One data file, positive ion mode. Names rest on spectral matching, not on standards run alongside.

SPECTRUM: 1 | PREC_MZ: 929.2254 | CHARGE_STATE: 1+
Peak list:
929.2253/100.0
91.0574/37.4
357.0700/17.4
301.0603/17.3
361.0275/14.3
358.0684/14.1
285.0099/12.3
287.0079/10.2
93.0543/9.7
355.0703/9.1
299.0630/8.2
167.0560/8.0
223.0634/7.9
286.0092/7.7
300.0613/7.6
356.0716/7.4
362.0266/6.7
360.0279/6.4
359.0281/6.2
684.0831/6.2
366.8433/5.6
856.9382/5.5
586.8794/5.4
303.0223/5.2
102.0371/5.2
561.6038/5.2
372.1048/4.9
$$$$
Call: Unassigned. Elutes at 714 s.

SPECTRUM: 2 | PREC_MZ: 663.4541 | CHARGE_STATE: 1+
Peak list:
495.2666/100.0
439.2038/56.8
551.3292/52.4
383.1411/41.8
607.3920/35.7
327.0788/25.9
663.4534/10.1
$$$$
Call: [M+H]+, C42H63O4P, CC(C)(C)c1ccc(OP(=O)(Oc2ccc(C(C)(C)C)cc2C(C)(C)C)Oc2ccc(C(C)(C)C)cc2C(C)(C)C)c(C(C)(C)C)c1, Tris(2,4-di-tert-butylphenyl)phosphate [level 2] A positional isomer or stereoisomer could give the same spectrum. Compound class: Organic acids and derivatives / Organic phosphoric acids and derivatives. Elutes at 716 s.
Peak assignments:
  383.1411 C22H24O4P+
  439.2038 C26H32O4P+
  495.2666 C30H40O4P+ (C12H24 lost)
  551.3292 C34H48O4P+ (C8H16 lost)
  607.3920 C38H56O4P+ (C4H8 lost)
  663.4534 C42H64O4P+ precursor

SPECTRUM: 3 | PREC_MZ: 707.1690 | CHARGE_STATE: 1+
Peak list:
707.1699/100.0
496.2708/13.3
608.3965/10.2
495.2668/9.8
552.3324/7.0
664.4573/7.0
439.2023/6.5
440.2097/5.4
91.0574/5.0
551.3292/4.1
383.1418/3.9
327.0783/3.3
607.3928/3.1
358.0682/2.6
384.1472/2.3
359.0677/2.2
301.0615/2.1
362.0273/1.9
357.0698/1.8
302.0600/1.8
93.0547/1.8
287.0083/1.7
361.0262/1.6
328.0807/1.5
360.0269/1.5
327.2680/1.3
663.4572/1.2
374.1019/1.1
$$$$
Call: Unassigned. Elutes at 723 s.

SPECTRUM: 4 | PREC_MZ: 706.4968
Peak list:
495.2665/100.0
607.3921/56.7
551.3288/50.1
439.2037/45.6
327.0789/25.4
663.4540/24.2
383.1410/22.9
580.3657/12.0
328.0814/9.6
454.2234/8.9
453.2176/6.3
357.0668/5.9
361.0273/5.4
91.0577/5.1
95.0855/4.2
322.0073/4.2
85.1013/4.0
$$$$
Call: Not annotated. Elutes at 724 s.

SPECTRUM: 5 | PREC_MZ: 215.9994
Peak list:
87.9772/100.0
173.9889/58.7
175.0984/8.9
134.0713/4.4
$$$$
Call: No confident match or formula. Elutes at 734 s.

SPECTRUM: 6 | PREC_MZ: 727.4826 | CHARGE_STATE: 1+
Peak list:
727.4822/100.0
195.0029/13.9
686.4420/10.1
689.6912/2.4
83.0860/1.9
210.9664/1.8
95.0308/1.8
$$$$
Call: No confident match or formula. Elutes at 738 s.

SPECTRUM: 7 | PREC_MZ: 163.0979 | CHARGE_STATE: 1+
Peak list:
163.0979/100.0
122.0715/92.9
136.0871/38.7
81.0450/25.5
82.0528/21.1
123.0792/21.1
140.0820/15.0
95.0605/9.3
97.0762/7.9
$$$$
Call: Ion formula C8H11N4+; adduct and structure open. Elutes at 756 s.
Peak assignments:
  81.0450 C4H5N2+ (C4H6N2 lost)
  95.0605 C5H7N2+ (C3H4N2 lost)
  97.0762 C5H9N2+ (C3H2N2 lost)
  122.0715 C6H8N3+ (C2H3N lost)
  123.0792 C6H9N3+•
  136.0871 C7H10N3+ (HCN lost)
  163.0979 C8H11N4+ precursor

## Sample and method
Source given for the study: environmental samples
Acquired on: Q Exactive
Preparation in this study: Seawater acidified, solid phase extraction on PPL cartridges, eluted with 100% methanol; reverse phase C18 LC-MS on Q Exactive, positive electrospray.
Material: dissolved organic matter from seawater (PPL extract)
Extract: solid phase extraction (PPL), methanol
Method: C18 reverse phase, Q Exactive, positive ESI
Data set: Lab ETNP 2017 and 2018
Keywords: DOM, marine metabolomes
